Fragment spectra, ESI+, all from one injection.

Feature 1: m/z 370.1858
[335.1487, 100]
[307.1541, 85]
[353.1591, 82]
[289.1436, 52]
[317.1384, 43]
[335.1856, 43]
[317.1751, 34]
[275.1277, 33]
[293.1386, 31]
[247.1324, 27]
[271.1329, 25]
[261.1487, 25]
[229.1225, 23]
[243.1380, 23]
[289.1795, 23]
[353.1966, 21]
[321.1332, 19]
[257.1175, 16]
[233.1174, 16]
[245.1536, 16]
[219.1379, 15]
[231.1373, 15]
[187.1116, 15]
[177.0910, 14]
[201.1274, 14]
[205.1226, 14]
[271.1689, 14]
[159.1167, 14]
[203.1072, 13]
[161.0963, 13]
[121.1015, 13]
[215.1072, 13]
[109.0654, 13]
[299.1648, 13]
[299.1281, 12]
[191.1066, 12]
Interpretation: Likely formula C18H24O7 ([M+NH4]+, ion C18H28NO7+). (p = 0.99). Observed at 6.7 min.
Peaks: 335.1487 C18H23O6+; 321.1332 C17H21O6+; 317.1384 C18H21O5+; 307.1541 C17H23O5+; 299.1281 C18H19O4+; 293.1386 C16H21O5+; 289.1436 C17H21O4+; 275.1277 C16H19O4+; 271.1329 C17H19O3+; 261.1487 C16H21O3+; 257.1175 C16H17O3+; 245.1536 C16H21O2+; 243.1380 C16H19O2+; 233.1174 C14H17O3+; 229.1225 C15H17O2+; 219.1379 C14H19O2+; 205.1226 C13H17O2+; 203.1072 C13H15O2+; 201.1274 C14H17O+; 191.1066 C12H15O2+; 187.1116 C13H15O+; 177.0910 C11H13O2+; 161.0963 C11H13O+; 159.1167 C12H15+; 121.1015 C9H13+; 109.0654 C7H9O+

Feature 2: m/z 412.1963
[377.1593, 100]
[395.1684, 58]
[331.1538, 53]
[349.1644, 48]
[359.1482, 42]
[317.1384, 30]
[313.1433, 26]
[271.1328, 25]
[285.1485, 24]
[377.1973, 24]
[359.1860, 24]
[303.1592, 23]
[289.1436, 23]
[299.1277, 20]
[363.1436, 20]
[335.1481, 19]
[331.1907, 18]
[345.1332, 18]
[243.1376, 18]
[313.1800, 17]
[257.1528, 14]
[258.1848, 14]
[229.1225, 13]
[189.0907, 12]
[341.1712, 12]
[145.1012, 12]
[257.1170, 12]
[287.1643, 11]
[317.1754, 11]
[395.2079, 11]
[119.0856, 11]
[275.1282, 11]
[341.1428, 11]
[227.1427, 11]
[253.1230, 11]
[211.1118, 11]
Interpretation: Likely formula C20H26O8 ([M+NH4]+, ion C20H30NO8+). (p = 0.96). Observed at 6.7 min.
Peaks: 377.1593 C20H25O7+; 363.1436 C19H23O7+; 349.1644 C19H25O6+; 345.1332 C19H21O6+; 331.1538 C19H23O5+; 317.1754 C19H25O4+; 317.1384 C18H21O5+; 313.1433 C19H21O4+; 303.1592 C18H23O4+; 299.1277 C18H19O4+; 289.1436 C17H21O4+; 287.1643 C18H23O3+; 285.1485 C18H21O3+; 275.1282 C16H19O4+; 271.1328 C17H19O3+; 253.1230 C17H17O2+; 243.1376 C16H19O2+; 229.1225 C15H17O2+; 227.1427 C16H19O+; 211.1118 C15H15O+; 189.0907 C12H13O2+; 145.1012 C11H13+; 119.0856 C9H11+

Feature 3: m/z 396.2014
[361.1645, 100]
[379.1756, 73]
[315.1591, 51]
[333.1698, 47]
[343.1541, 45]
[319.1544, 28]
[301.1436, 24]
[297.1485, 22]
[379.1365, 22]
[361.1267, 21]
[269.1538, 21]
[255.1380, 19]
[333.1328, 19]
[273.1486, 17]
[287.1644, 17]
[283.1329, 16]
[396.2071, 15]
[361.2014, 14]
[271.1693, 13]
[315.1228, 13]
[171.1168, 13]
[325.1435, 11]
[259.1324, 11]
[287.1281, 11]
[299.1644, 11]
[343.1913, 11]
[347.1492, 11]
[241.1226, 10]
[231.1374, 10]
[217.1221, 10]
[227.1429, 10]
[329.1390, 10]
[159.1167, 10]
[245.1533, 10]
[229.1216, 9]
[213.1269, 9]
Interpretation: Likely formula C20H26O7 ([M+NH4]+, ion C20H30NO7+). (p = 0.99). Observed at 6.7 min.
Peaks: 396.2071 precursor; 379.1756 C20H27O7+; 361.1645 C20H25O6+; 347.1492 C19H23O6+; 343.1541 C20H23O5+; 333.1698 C19H25O5+; 329.1390 C19H21O5+; 325.1435 C20H21O4+; 319.1544 C18H23O5+; 315.1591 C19H23O4+; 315.1228 C18H19O5+; 301.1436 C18H21O4+; 299.1644 C19H23O3+; 297.1485 C19H21O3+; 287.1644 C18H23O3+; 287.1281 C17H19O4+; 283.1329 C18H19O3+; 273.1486 C17H21O3+; 271.1693 C18H23O2+; 269.1538 C18H21O2+; 255.1380 C17H19O2+; 245.1533 C16H21O2+; 227.1429 C16H19O+; 217.1221 C14H17O2+; 213.1269 C15H17O+; 171.1168 C13H15+; 159.1167 C12H15+

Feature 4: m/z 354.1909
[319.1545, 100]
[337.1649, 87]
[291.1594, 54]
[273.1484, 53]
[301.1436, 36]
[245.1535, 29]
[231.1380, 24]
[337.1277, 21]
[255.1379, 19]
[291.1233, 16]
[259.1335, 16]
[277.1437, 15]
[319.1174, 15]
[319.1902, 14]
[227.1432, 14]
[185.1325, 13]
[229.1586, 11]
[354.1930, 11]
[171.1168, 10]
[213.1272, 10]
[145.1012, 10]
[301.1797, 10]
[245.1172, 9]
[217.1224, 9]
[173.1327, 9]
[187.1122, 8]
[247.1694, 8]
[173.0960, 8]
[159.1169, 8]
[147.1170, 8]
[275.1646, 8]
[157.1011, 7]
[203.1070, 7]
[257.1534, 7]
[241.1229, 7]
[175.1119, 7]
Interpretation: Likely formula C18H24O6 ([M+NH4]+, ion C18H28NO6+). (p = 0.99). Observed at 6.7 min.
Peaks: 354.1930 precursor; 337.1649 C18H25O6+; 319.1545 C18H23O5+; 301.1436 C18H21O4+; 291.1594 C17H23O4+; 291.1233 C16H19O5+; 277.1437 C16H21O4+; 275.1646 C17H23O3+; 273.1484 C17H21O3+; 259.1335 C16H19O3+; 257.1534 C17H21O2+; 255.1379 C17H19O2+; 247.1694 C16H23O2+; 245.1535 C16H21O2+; 245.1172 C15H17O3+; 241.1229 C16H17O2+; 231.1380 C15H19O2+; 229.1586 C16H21O+; 227.1432 C16H19O+; 217.1224 C14H17O2+; 213.1272 C15H17O+; 203.1070 C13H15O2+; 187.1122 C13H15O+; 185.1325 C14H17+; 175.1119 C12H15O+; 173.1327 C13H17+; 173.0960 C12H13O+; 171.1168 C13H15+; 159.1169 C12H15+; 157.1011 C12H13+; 147.1170 C11H15+; 145.1012 C11H13+

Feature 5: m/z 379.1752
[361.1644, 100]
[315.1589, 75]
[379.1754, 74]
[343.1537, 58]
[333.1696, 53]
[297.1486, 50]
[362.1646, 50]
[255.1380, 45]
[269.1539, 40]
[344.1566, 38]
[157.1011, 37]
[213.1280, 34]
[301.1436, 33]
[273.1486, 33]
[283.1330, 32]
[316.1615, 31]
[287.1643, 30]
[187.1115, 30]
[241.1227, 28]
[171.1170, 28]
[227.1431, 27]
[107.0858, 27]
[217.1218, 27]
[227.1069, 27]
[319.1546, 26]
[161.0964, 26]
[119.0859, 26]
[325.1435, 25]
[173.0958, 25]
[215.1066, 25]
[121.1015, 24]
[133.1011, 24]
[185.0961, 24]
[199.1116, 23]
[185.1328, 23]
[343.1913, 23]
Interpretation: Ion formula C20H27O7+; adduct and structure open. (p = 1.00). Observed at 6.7 min.
Peaks: 379.1754 precursor; 361.1644 C20H25O6+; 343.1537 C20H23O5+; 333.1696 C19H25O5+; 325.1435 C20H21O4+; 319.1546 C18H23O5+; 315.1589 C19H23O4+; 301.1436 C18H21O4+; 297.1486 C19H21O3+; 287.1643 C18H23O3+; 283.1330 C18H19O3+; 273.1486 C17H21O3+; 269.1539 C18H21O2+; 255.1380 C17H19O2+; 241.1227 C16H17O2+; 227.1431 C16H19O+; 227.1069 C15H15O2+; 215.1066 C14H15O2+; 213.1280 C15H17O+; 199.1116 C14H15O+; 187.1115 C13H15O+; 185.1328 C14H17+; 185.0961 C13H13O+; 173.0958 C12H13O+; 171.1170 C13H15+; 161.0964 C11H13O+; 157.1011 C12H13+; 133.1011 C10H13+; 121.1015 C9H13+; 119.0859 C9H11+; 107.0858 C8H11+

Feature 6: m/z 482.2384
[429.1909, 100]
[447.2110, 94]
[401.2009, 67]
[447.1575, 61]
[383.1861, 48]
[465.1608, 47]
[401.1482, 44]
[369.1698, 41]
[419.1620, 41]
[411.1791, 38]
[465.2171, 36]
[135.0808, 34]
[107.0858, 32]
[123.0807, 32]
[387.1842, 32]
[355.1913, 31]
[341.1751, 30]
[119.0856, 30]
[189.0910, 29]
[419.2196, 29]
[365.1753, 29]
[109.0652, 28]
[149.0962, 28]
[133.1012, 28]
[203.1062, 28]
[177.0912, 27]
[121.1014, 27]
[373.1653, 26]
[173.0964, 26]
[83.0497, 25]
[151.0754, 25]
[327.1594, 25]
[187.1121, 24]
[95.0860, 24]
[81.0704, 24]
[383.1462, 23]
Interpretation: Likely formula C24H32O9 ([M+NH4]+, ion C24H36NO9+). (p = 0.94). Observed at 6.7 min.
Peaks: 429.1909 C24H29O7+; 383.1861 C23H27O5+; 373.1653 C21H25O6+; 369.1698 C22H25O5+; 365.1753 C23H25O4+; 355.1913 C22H27O4+; 341.1751 C21H25O4+; 203.1062 C13H15O2+; 189.0910 C12H13O2+; 187.1121 C13H15O+; 177.0912 C11H13O2+; 173.0964 C12H13O+; 151.0754 C9H11O2+; 149.0962 C10H13O+; 135.0808 C9H11O+; 133.1012 C10H13+; 123.0807 C8H11O+; 121.1014 C9H13+; 119.0856 C9H11+; 109.0652 C7H9O+; 107.0858 C8H11+; 95.0860 C7H11+; 83.0497 C5H7O+; 81.0704 C6H9+

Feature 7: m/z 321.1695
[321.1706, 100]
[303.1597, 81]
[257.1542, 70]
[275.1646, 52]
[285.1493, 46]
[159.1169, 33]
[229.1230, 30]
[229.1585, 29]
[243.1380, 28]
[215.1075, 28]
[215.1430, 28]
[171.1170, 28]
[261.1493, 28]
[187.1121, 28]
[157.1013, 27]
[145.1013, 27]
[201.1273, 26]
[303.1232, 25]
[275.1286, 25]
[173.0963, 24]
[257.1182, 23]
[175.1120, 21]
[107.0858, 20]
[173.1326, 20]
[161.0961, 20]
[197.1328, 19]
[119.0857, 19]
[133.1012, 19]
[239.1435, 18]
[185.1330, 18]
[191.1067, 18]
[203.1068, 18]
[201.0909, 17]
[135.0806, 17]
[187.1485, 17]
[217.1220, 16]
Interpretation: Likely formula C18H24O5 ([M+H]+, ion C18H25O5+). (p = 0.90). Observed at 6.7 min.
Peaks: 321.1706 precursor; 303.1597 C18H23O4+; 285.1493 C18H21O3+; 275.1646 C17H23O3+; 275.1286 C16H19O4+; 261.1493 C16H21O3+; 257.1542 C17H21O2+; 257.1182 C16H17O3+; 243.1380 C16H19O2+; 239.1435 C17H19O+; 229.1585 C16H21O+; 229.1230 C15H17O2+; 217.1220 C14H17O2+; 215.1430 C15H19O+; 215.1075 C14H15O2+; 203.1068 C13H15O2+; 201.1273 C14H17O+; 201.0909 C13H13O2+; 197.1328 C15H17+; 191.1067 C12H15O2+; 187.1485 C14H19+; 187.1121 C13H15O+; 185.1330 C14H17+; 175.1120 C12H15O+; 173.1326 C13H17+; 173.0963 C12H13O+; 171.1170 C13H15+; 161.0961 C11H13O+; 159.1169 C12H15+; 157.1013 C12H13+; 145.1013 C11H13+; 135.0806 C9H11O+; 133.1012 C10H13+; 119.0857 C9H11+; 107.0858 C8H11+

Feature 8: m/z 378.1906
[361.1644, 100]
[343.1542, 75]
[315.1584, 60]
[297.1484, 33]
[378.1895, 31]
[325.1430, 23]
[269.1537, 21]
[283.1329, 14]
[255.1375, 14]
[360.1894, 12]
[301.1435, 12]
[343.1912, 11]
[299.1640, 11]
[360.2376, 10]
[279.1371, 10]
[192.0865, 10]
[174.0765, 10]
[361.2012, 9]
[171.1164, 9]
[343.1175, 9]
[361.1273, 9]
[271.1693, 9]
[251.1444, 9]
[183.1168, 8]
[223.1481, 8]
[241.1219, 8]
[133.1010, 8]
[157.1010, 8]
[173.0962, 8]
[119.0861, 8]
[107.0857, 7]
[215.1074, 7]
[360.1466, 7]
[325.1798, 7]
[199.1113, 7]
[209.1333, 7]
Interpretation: Likely formula C20H24O6 ([M+NH4]+, ion C20H28NO6+). (p = 0.97). Observed at 6.8 min.
Peaks: 378.1895 precursor; 361.1644 C20H25O6+; 343.1542 C20H23O5+; 301.1435 C18H21O4+; 299.1640 C19H23O3+; 297.1484 C19H21O3+; 283.1329 C18H19O3+; 271.1693 C18H23O2+; 269.1537 C18H21O2+; 255.1375 C17H19O2+; 251.1444 C18H19O+; 241.1219 C16H17O2+; 223.1481 C17H19+; 215.1074 C14H15O2+; 209.1333 C16H17+; 199.1113 C14H15O+; 192.0865 C7H14NO5+; 183.1168 C14H15+; 174.0765 C7H12NO4+; 173.0962 C12H13O+; 171.1164 C13H15+; 157.1010 C12H13+; 133.1010 C10H13+; 119.0861 C9H11+; 107.0857 C8H11+

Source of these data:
Source given for the study: environmental samples
Acquired on: Q Exactive
Preparation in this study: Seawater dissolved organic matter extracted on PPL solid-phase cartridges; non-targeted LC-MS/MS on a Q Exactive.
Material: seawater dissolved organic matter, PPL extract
Extract: PPL solid-phase extraction
Setting: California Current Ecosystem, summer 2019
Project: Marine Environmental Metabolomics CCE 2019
